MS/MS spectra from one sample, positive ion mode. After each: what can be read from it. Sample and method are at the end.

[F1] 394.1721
STRONG (over 50%) | 120.0809 [C8H10N+]
WEAK (up to 15%) | 115.0503	177.1026 [C10H13N2O+]	205.0977 [C11H13N2O2+ (loss of C6H11N3O4)]	223.1084 [C11H15N2O3+ (loss of C6H9N3O3)]	262.1183	280.1289 [C13H18N3O4+ (loss of C4H6N2O2)]	291.1455 [C14H19N4O3+ (loss of C3H5NO3)]	319.1400	376.1473	377.1332
What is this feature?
Likely formula C17H23N5O6 ([M+H]+, ion C17H24N5O6+). Likely class: Polypeptides. Eluted at 147 s.
Possible structures for C17H23N5O6 [M+H]+ (probability): NCC(=O)NCC(=O)NCC(=O)NC(Cc1ccccc1)C(=O)NCC(=O)O (in silico), p=0.22; none of these, p=0.78

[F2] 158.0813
STRONG (over 50%) | 96.0808 [C6H10N+ (loss of CH2O3)]	114.0914 [C6H12NO+ (loss of CO2)]
MEDIUM (15 to 50%) | 94.0652 [C6H8N+ (loss of CH2O2 + H2O)]	158.0811 [C7H12NO3+ precursor]
WEAK (up to 15%) | 79.0544 [C6H7+ (loss of CH5NO3)]	81.0575	86.0965 [C5H12N+ (loss of C2O3)]	97.0077	97.0648	102.0913	106.9920	112.0759 [C6H10NO+ (loss of CH2O2)]	125.0026	140.0703
Which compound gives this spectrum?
The ion is C7H12NO3+. Eluted at 121 s.

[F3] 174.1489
STRONG (over 50%) | 174.1490 [C9H20NO2+ precursor]
MEDIUM (15 to 50%) | 156.1385 [C9H18NO+ (loss of H2O)]
WEAK (up to 15%) | 81.0702 [C6H9+ (loss of C3H11NO2)]	96.0807 [C6H10N+ (loss of C3H10O2)]	97.0649 [C6H9O+ (loss of C3H11NO)]	98.0966 [C6H12N+ (loss of C3H8O2)]	114.0553	114.0914 [C6H12NO+ (loss of C3H8O)]	116.1071 [C6H14NO+ (loss of C3H6O)]	118.1228 [C6H16NO+ (loss of C3H4O)]	128.0705	130.0652	132.0655	146.0601
Annotation?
The ion is C9H20NO2+. Eluted at 58 s.

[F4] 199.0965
STRONG (over 50%) | 93.0700 [C7H9+ (loss of C3H6O4)]	95.0492 [C6H7O+ (loss of C4H8O3)]	135.0806 [C9H11O+ (loss of CH2O2 + H2O)]	139.0755 [C8H11O2+ (loss of C2H4O2)]	153.0912 [C9H13O2+ (loss of CH2O2)]	163.0754 [C10H11O2+ (loss of 2 H2O)]	181.0858 [C10H13O3+ (loss of H2O)]
MEDIUM (15 to 50%) | 97.0649 [C6H9O+ (loss of C4H6O3)]	99.0441 [C5H7O2+ (loss of C5H8O2)]	107.0856 [C8H11+ (loss of C2H4O4)]	109.0648 [C7H9O+ (loss of C3H6O3)]	111.0806 [C7H11O+ (loss of C3H4O3)]	121.0649 [C8H9O+ (loss of C2H6O3)]	123.0443 [C7H7O2+ (loss of C3H8O2)]
Identity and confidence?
The ion is C10H15O4+. Eluted at 110 s.

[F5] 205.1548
STRONG (over 50%) | 98.0965 [C6H12N+ (loss of C3H9NO3)]	142.0862 [C7H12NO2+ (loss of C2H9NO)]	160.0970 [C7H14NO3+ (loss of C2H7N)]
WEAK (up to 15%) | 170.0895	187.0783
Identity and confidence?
The ion is C9H21N2O3+. Eluted at 124 s.

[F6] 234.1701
STRONG (over 50%) | 153.0911 [C9H13O2+ (loss of C2H11NO2)]	171.1017 [C9H15O3+ (loss of C2H9NO)]	174.1489 [C9H20NO2+ (loss of C2H4O2)]
MEDIUM (15 to 50%) | 83.0493 [C5H7O+ (loss of C6H17NO3)]	95.0492 [C6H7O+ (loss of C5H17NO3)]	98.0966 [C6H12N+ (loss of C5H12O4)]	125.0963 [C8H13O+ (loss of C3H11NO3)]	156.1384 [C9H18NO+ (loss of C2H6O3)]	181.0859	199.0968
WEAK (up to 15%) | 111.0803 [C7H11O+ (loss of C4H13NO3)]	139.0754 [C8H11O2+ (loss of C3H13NO2)]	163.0757	189.1126 [C9H17O4+ (loss of C2H7N)]
What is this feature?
The ion is C11H24NO4+. Eluted at 120 s.

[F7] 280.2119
STRONG (over 50%) | 280.2126 [C13H30NO5+ precursor]
MEDIUM (15 to 50%) | 98.0965 [C6H12N+ (loss of C7H18O5)]	156.1385	174.1490 [C9H20NO2+ (loss of C4H10O3)]
WEAK (up to 15%) | 81.0701 [C6H9+ (loss of C7H21NO5)]	114.0914 [C6H12NO+ (loss of C7H18O4)]	116.1071 [C6H14NO+ (loss of C7H16O4)]	138.1278 [C9H16N+ (loss of C4H14O5)]	142.1227 [C8H16NO+ (loss of C5H14O4)]	160.1334 [C8H18NO2+ (loss of C5H12O3)]	204.1600 [C10H22NO3+ (loss of C3H8O2)]	218.1753 [C11H24NO3+ (loss of C2H6O2)]	222.1700 [C10H24NO4+ (loss of C3H6O)]	262.2021 [C13H28NO4+ (loss of H2O)]
Best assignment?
The ion is C13H30NO5+. Eluted at 58 s.

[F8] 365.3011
STRONG (over 50%) | 174.1490 [C9H20NO2+ (loss of C9H21NO3)]
MEDIUM (15 to 50%) | 156.1385 [C9H18NO+]	365.3012 [C18H41N2O5+ precursor]
WEAK (up to 15%) | 98.0966 [C6H12N+]	320.1305	347.0860	347.1269
What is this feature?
Likely formula C18H40N2O5 ([M+H]+, ion C18H41N2O5+). Eluted at 58 s.
Possible structures for C18H40N2O5 [M+H]+ (probability): CC(O)CN(CC(C)O)CC(C)OC(C)CN(CC(C)O)CC(C)O, p=0.42; CC(O)CN(CC(C)O)C(C)COCC(C)N(CC(C)O)CC(C)O (in silico), p=0.08; none of these, p=0.50

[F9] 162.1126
STRONG (over 50%) | 98.0965 [C6H12N+ (loss of CH2O2 + H2O)]	144.1020 [C7H14NO2+ (loss of H2O)]
MEDIUM (15 to 50%) | 116.1070 [C6H14NO+ (loss of CH2O2)]
WEAK (up to 15%) | 81.0701	126.0914 [C7H12NO+ (loss of 2 H2O)]	134.1176 [C6H16NO2+ (loss of CO)]
Which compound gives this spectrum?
The ion is C7H16NO3+. Likely class: Carboxylic acids and derivatives. Eluted at 68 s.

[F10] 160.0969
STRONG (over 50%) | 98.0965 [C6H12N+ (loss of CH2O3)]
MEDIUM (15 to 50%) | 116.1070 [C6H14NO+ (loss of CO2)]	142.0864 [C7H12NO2+ (loss of H2O)]	160.0973 [C7H14NO3+ precursor]
WEAK (up to 15%) | 102.0550 [C4H8NO2+ (loss of C3H6O)]	114.0914 [C6H12NO+ (loss of CH2O2)]
What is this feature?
Likely formula C7H13NO3 ([M+H]+, ion C7H14NO3+). Eluted at 142 s.
Possible structures for C7H13NO3 [M+H]+ (probability): 7-amino-3-oxoheptanoic acid, NCCCCC(=O)CC(=O)O, p=0.10; none of these, p=0.90

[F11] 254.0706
STRONG (over 50%) | 102.0914	254.0704 [C9H12N5O2S+ precursor]
WEAK (up to 15%) | 84.0809 [C5H10N+ (loss of C4H2N4O2S)]	148.0791	162.0410	180.0513 [C6H6N5O2+ (loss of C3H6S)]
Which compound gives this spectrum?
The ion is best explained as C9H12N5O2S+. Eluted at 43 s.

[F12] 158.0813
STRONG (over 50%) | 76.0759 [C3H10NO+ (loss of C4H2O2)]	96.0808 [C6H10N+ (loss of CH2O3)]	114.0914 [C6H12NO+ (loss of CO2)]	158.0813 [C7H12NO3+ precursor]
MEDIUM (15 to 50%) | 83.0857 [C6H11+ (loss of CHNO3)]	97.0077	106.9920	112.0758 [C6H10NO+ (loss of CH2O2)]	116.1071	125.0026
WEAK (up to 15%) | 79.0544 [C6H7+ (loss of CH5NO3)]	86.0966 [C5H12N+ (loss of C2O3)]	94.0652 [C6H8N+ (loss of CH2O2 + H2O)]	98.0965
What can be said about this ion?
The ion is C7H12NO3+. Eluted at 97 s.

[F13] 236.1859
STRONG (over 50%) | 174.1490 [C9H20NO2+ (loss of C2H6O2)]	236.1857 [C11H26NO4+ precursor]
MEDIUM (15 to 50%) | 98.0965 [C6H12N+ (loss of C5H14O4)]	156.1384 [C9H18NO+ (loss of C2H8O3)]	218.1753 [C11H24NO3+ (loss of H2O)]
WEAK (up to 15%) | 114.0914 [C6H12NO+ (loss of C5H14O3)]	116.1071 [C6H14NO+ (loss of C5H12O3)]	138.1278	160.1333 [C8H18NO2+ (loss of C3H8O2)]
Which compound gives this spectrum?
Likely formula C11H25NO4 ([M+H]+, ion C11H26NO4+). Eluted at 63 s.
Possible structures for C11H25NO4 [M+H]+ (probability): CC(O)CN(CC(C)O)CC(C)OCCO, p=0.38; none of these, p=0.62

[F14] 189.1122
STRONG (over 50%) | 95.0492 [C6H7O+ (loss of C3H10O3)]	153.0912 [C9H13O2+ (loss of 2 H2O)]
MEDIUM (15 to 50%) | 93.0700 [C7H9+ (loss of C2H8O4)]	109.0649 [C7H9O+ (loss of C2H8O3)]	111.0805 [C7H11O+ (loss of C2H6O3)]	125.0962 [C8H13O+ (loss of CH2O2 + H2O)]
WEAK (up to 15%) | 81.0701 [C6H9+ (loss of C3H8O4)]	83.0494 [C5H7O+ (loss of C4H10O3)]	86.0965	97.0285 [C5H5O2+ (loss of C4H12O2)]	99.0806 [C6H11O+ (loss of C3H6O3)]	107.0857 [C8H11+ (loss of CH6O4)]	135.0805 [C9H11O+ (loss of 3 H2O)]	171.1019 [C9H15O3+ (loss of H2O)]
What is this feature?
Likely formula C9H16O4 ([M+H]+, ion C9H17O4+). Eluted at 66 s.

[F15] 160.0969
STRONG (over 50%) | 98.0965 [C6H12N+ (loss of CH2O3)]
MEDIUM (15 to 50%) | 142.0864 [C7H12NO2+ (loss of H2O)]
WEAK (up to 15%) | 113.9637	114.0914 [C6H12NO+ (loss of CH2O2)]	160.0971 [C7H14NO3+ precursor]
What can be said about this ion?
Likely formula C7H13NO3 ([M+H]+, ion C7H14NO3+). Eluted at 93 s.
Possible structures for C7H13NO3 [M+H]+ (probability): 7-amino-3-oxoheptanoic acid, NCCCCC(=O)CC(=O)O, p=0.10; none of these, p=0.90

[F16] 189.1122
STRONG (over 50%) | 153.0911 [C9H13O2+ (loss of 2 H2O)]
MEDIUM (15 to 50%) | 83.0493 [C5H7O+ (loss of C4H10O3)]	97.0649 [C6H9O+ (loss of C3H8O3)]	109.0649 [C7H9O+ (loss of C2H8O3)]	125.0962 [C8H13O+ (loss of CH2O2 + H2O)]
WEAK (up to 15%) | 81.0701 [C6H9+ (loss of C3H8O4)]	95.0492 [C6H7O+ (loss of C3H10O3)]	97.0285 [C5H5O2+ (loss of C4H12O2)]	99.0805 [C6H11O+ (loss of C3H6O3)]	107.0855 [C8H11+ (loss of CH6O4)]	111.0805 [C7H11O+ (loss of C2H6O3)]	125.0599 [C7H9O2+ (loss of C2H8O2)]	135.0806 [C9H11O+ (loss of 3 H2O)]	171.1018 [C9H15O3+ (loss of H2O)]
Identity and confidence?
The ion is C9H17O4+. Eluted at 106 s.

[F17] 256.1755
STRONG (over 50%) | 89.0598 [C4H9O2+ (loss of C6H17NO4)]	102.0914	133.0859 [C6H13O3+ (loss of C4H13NO3)]	239.1490 [C10H23O6+ (loss of NH3)]
WEAK (up to 15%) | 84.0809	151.0966 [C6H15O4+ (loss of C4H11NO2)]	177.1122 [C8H17O4+ (loss of C2H9NO2)]	182.0465	195.1228 [C8H19O5+ (loss of C2H7NO)]
What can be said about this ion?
The ion is C10H26NO6+. Likely class: Organooxygen compounds. Eluted at 137 s.

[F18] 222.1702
STRONG (over 50%) | 98.0965 [C6H12N+ (loss of C4H12O4)]	116.1071 [C6H14NO+ (loss of C4H10O3)]	222.1701 [C10H24NO4+ precursor]
MEDIUM (15 to 50%) | 160.1334 [C8H18NO2+ (loss of C2H6O2)]
WEAK (up to 15%) | 81.0700	100.1121 [C6H14N+ (loss of C4H10O4)]	102.0913 [C5H12NO+ (loss of C5H12O3)]	112.1122	148.0791	204.1015	204.1596
Identity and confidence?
The ion is C10H24NO4+. Eluted at 60 s.

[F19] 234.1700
STRONG (over 50%) | 153.0912 [C9H13O2+ (loss of C2H11NO2)]	174.1489 [C9H20NO2+ (loss of C2H4O2)]	181.0860	199.0964
MEDIUM (15 to 50%) | 95.0493 [C6H7O+ (loss of C5H17NO3)]	99.0445 [C5H7O2+ (loss of C6H17NO2)]	101.0602 [C5H9O2+ (loss of C6H15NO2)]	125.0596 [C7H9O2+ (loss of C4H15NO2)]	135.0810 [C9H11O+ (loss of C2H13NO3)]	139.0757 [C8H11O2+ (loss of C3H13NO2)]	156.1384 [C9H18NO+ (loss of C2H6O3)]	171.1015 [C9H15O3+ (loss of C2H9NO)]	173.0815	217.1072
Annotation?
Likely formula C11H23NO4 ([M+H]+, ion C11H24NO4+). Eluted at 87 s.

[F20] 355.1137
STRONG (over 50%) | 337.1032 [C15H17N2O7+ (loss of H2O)]	355.1148 [C15H19N2O8+ precursor]
MEDIUM (15 to 50%) | 291.0982 [C14H15N2O5+ (loss of CH2O2 + H2O)]	309.1088 [C14H17N2O6+ (loss of CH2O2)]	319.0936 [C15H15N2O6+ (loss of 2 H2O)]
WEAK (up to 15%) | 247.1087 [C13H15N2O3+ (loss of C2H4O5)]	273.0873 [C14H13N2O4+ (loss of CH6O4)]	275.1031 [C14H15N2O4+ (loss of CH4O4)]	293.1126 [C14H17N2O5+ (loss of CH2O3)]	295.0946	320.0813	337.1407	338.0875 [C15H16NO8+ (loss of NH3)]	338.1311
Annotation?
Likely formula C15H18N2O8 ([M+H]+, ion C15H19N2O8+). Eluted at 61 s.

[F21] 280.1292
STRONG (over 50%) | 120.0809 [C8H10N+ (loss of C5H8N2O4)]	177.1024 [C10H13N2O+ (loss of C3H5NO3)]
WEAK (up to 15%) | 166.0865 [C9H12NO2+ (loss of C4H6N2O2)]	205.0972 [C11H13N2O2+ (loss of C2H5NO2)]	223.1081 [C11H15N2O3+ (loss of C2H3NO)]	262.1092
What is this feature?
Likely formula C13H17N3O4 ([M+H]+, ion C13H18N3O4+). Likely class: Carboxylic acids and derivatives. Eluted at 145 s.
Possible structures for C13H17N3O4 [M+H]+ (probability): Gly-Phe-Gly, NCC(=O)NC(Cc1ccccc1)C(=O)NCC(=O)O, p=0.16; Gly-Gly-Phe, NCC(=O)NCC(=O)NC(Cc1ccccc1)C(=O)O, p=0.07; Phe-Gly-Gly, NC(Cc1ccccc1)C(=O)NCC(=O)NCC(=O)O, p=0.06; none of these, p=0.71

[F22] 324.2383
STRONG (over 50%) | 156.1385 [C9H18NO+ (loss of C6H16O5)]	324.2385 [C15H34NO6+ precursor]
MEDIUM (15 to 50%) | 98.0965 [C6H12N+]	174.1490 [C9H20NO2+ (loss of C6H14O4)]	218.1753 [C11H24NO3+ (loss of C4H10O3)]
WEAK (up to 15%) | 138.1279 [C9H16N+ (loss of C6H18O6)]	154.0862 [C8H12NO2+ (loss of C7H22O4)]	172.0972 [C8H14NO3+ (loss of C7H20O3)]	262.2015 [C13H28NO4+ (loss of C2H6O2)]	279.1338	306.0968	306.1429	306.2277 [C15H32NO5+ (loss of H2O)]	307.1278
What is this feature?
The ion is C15H34NO6+. Eluted at 128 s.

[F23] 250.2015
STRONG (over 50%) | 174.1490 [C9H20NO2+ (loss of C3H8O2)]	250.2015 [C12H28NO4+ precursor]
MEDIUM (15 to 50%) | 98.0965 [C6H12N+ (loss of C6H16O4)]	156.1385 [C9H18NO+ (loss of C3H10O3)]
WEAK (up to 15%) | 101.0596 [C5H9O2+ (loss of C7H19NO2)]	111.0440 [C6H7O2+ (loss of C6H21NO2)]	116.1070 [C6H14NO+ (loss of C6H14O3)]	188.1283 [C9H18NO3+ (loss of C3H10O)]	197.0805	204.1022	232.0949	232.1384	232.1548	232.1911 [C12H26NO3+ (loss of H2O)]
Which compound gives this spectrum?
The ion is C12H28NO4+. Eluted at 67 s.

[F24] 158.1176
STRONG (over 50%) | 76.0759 [C3H10NO+ (loss of C5H6O)]	106.9920	125.0026	158.1178 [C8H16NO2+ precursor]
MEDIUM (15 to 50%) | 83.0857 [C6H11+ (loss of C2H5NO2)]	97.0077	98.0965 [C6H12N+ (loss of C2H4O2)]	112.0758 [C6H10NO+ (loss of C2H6O)]	116.1071 [C6H14NO+ (loss of C2H2O)]
WEAK (up to 15%) | 78.9972	98.0601 [C5H8NO+ (loss of C3H8O)]	102.0914 [C5H12NO+ (loss of C3H4O)]	114.0915 [C6H12NO+ (loss of C2H4O)]	140.0704
What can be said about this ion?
The ion is C8H16NO2+. Eluted at 86 s.

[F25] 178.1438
STRONG (over 50%) | 98.0965 [C6H12N+ (loss of C2H8O3)]	116.1071 [C6H14NO+ (loss of C2H6O2)]	178.1438 [C8H20NO3+ precursor]
WEAK (up to 15%) | 88.0216	97.1014	136.0760	150.0909	160.0757	160.1329 [C8H18NO2+ (loss of H2O)]	161.0461
What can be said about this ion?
The ion is C8H20NO3+. Eluted at 55 s.

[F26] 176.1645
STRONG (over 50%) | 98.0965 [C6H12N+ (loss of C3H10O2)]	116.1070 [C6H14NO+ (loss of C3H8O)]
MEDIUM (15 to 50%) | 176.1646 [C9H22NO2+ precursor]
WEAK (up to 15%) | 113.0597	130.0652	141.0546	158.0603	159.0655
Annotation?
Likely formula C9H21NO2 ([M+H]+, ion C9H22NO2+). Eluted at 122 s.

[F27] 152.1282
STRONG (over 50%) | 117.0910 [C6H13O2+ (loss of H2O + NH3)]
MEDIUM (15 to 50%) | 110.0601	135.1016 [C6H15O3+ (loss of NH3)]
WEAK (up to 15%) | 82.0652	124.0759	134.0601
Identity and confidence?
Likely formula C6H14O3 ([M+NH4]+, ion C6H18NO3+). Eluted at 121 s.
Possible structures for C6H14O3 [M+NH4]+ (probability): Trimethylolpropane, CCC(CO)(CO)CO, p=0.25; 1,1'-oxydi-2-propanol, CC(O)COCC(C)O, p=0.13; 3-(3-hydroxypropoxy)propan-1-ol, OCCCOCCCO, p=0.03; none of these, p=0.59

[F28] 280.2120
STRONG (over 50%) | 174.1489 [C9H20NO2+ (loss of C4H10O3)]	280.2121 [C13H30NO5+ precursor]
MEDIUM (15 to 50%) | 98.0965 [C6H12N+ (loss of C7H18O5)]	156.1384	218.1752 [C11H24NO3+ (loss of C2H6O2)]
WEAK (up to 15%) | 81.0701	114.0914 [C6H12NO+ (loss of C7H18O4)]	116.1070 [C6H14NO+ (loss of C7H16O4)]	138.1277 [C9H16N+ (loss of C4H14O5)]	160.1332	204.1595	262.2016 [C13H28NO4+ (loss of H2O)]
Identity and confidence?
Likely formula C13H29NO5 ([M+H]+, ion C13H30NO5+). Eluted at 82 s.

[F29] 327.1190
STRONG (over 50%) | 309.1086 [C14H17N2O6+ (loss of H2O)]	327.1198 [C14H19N2O7+ precursor]
MEDIUM (15 to 50%) | 98.9843	281.1141 [C13H17N2O5+ (loss of CH2O2)]	291.0979 [C14H15N2O5+ (loss of 2 H2O)]	310.0952
WEAK (up to 15%) | 111.0439 [C6H7O2+]	220.0972 [C12H14NO3+ (loss of C2H5NO4)]	253.0817 [C11H13N2O5+ (loss of C3H6O2)]	263.1017	265.1201	273.0869 [C14H13N2O4+ (loss of 3 H2O)]	309.1464	310.1353
Identity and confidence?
The ion is C14H19N2O7+. Eluted at 59 s.

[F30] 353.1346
STRONG (over 50%) | 335.1239 [C16H19N2O6+ (loss of H2O)]	353.1342 [C16H21N2O7+ precursor]
MEDIUM (15 to 50%) | 289.1192 [C15H17N2O4+ (loss of CH2O2 + H2O)]	317.1131 [C16H17N2O5+ (loss of 2 H2O)]	335.9728	336.1075 [C16H18NO7+ (loss of NH3)]
WEAK (up to 15%) | 164.0709 [C9H10NO2+ (loss of C7H11NO5)]	182.0816 [C9H12NO3+ (loss of C7H9NO4)]	271.1003	275.1020 [C14H15N2O4+ (loss of C2H6O3)]	307.1289 [C15H19N2O5+ (loss of CH2O2)]	307.9782	318.1015	336.1529
Identity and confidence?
Ion formula probably C16H21N2O7+. Eluted at 133 s.

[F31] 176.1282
STRONG (over 50%) | 116.1071 [C6H14NO+ (loss of C2H4O2)]	158.1177 [C8H16NO2+ (loss of H2O)]
MEDIUM (15 to 50%) | 98.0965 [C6H12N+ (loss of C2H6O3)]	134.1176 [C6H16NO2+ (loss of C2H2O)]
WEAK (up to 15%) | 101.0598 [C5H9O2+ (loss of C3H9NO)]	134.0812 [C5H12NO3+ (loss of C3H6)]	140.1071	176.1280 [C8H18NO3+ precursor]
What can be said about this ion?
Likely formula C8H17NO3 ([M+H]+, ion C8H18NO3+). Eluted at 81 s.
Possible structures for C8H17NO3 [M+H]+ (probability): N,N-bis(2-hydroxypropyl)acetamide, CC(=O)N(CC(C)O)CC(C)O, p=0.12; none of these, p=0.88

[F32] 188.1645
STRONG (over 50%) | 88.0758 [C4H10NO+ (loss of C6H12O)]	130.1227 [C7H16NO+ (loss of C3H6O)]	188.1646 [C10H22NO2+ precursor]
MEDIUM (15 to 50%) | 106.0863 [C4H12NO2+ (loss of C6H10)]
WEAK (up to 15%) | 84.0445 [C4H6NO+ (loss of C6H16O)]	111.0442	128.0705	142.0859	146.0814	153.0911	170.0813	170.1176	170.1538 [C10H20NO+ (loss of H2O)]	171.0652
Identity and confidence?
Likely formula C10H21NO2 ([M+H]+, ion C10H22NO2+). Eluted at 89 s.

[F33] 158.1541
STRONG (over 50%) | 158.1540 [C9H20NO+ precursor]
MEDIUM (15 to 50%) | 76.0759 [C3H10NO+ (loss of C6H10)]
WEAK (up to 15%) | 78.9972	83.0856 [C6H11+ (loss of C3H9NO)]	96.0808 [C6H10N+ (loss of C3H10O)]	97.0076	98.0601	98.0965 [C6H12N+ (loss of C3H8O)]	102.0914 [C5H12NO+ (loss of C4H8)]	106.9920	112.0757	114.0914 [C6H12NO+ (loss of C3H8)]	116.1070 [C6H14NO+ (loss of C3H6)]	125.0026
Identity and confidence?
Likely formula C9H19NO ([M+H]+, ion C9H20NO+). Eluted at 93 s.

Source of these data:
Source given for the study: environmental samples
MS platform: Q Exactive
Study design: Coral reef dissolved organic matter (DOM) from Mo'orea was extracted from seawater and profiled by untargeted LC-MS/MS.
Setting: coral reef, Mo'orea
Material: seawater DOM (PPL extract)
Method: Q Exactive LC-MS/MS, PPL extract
Data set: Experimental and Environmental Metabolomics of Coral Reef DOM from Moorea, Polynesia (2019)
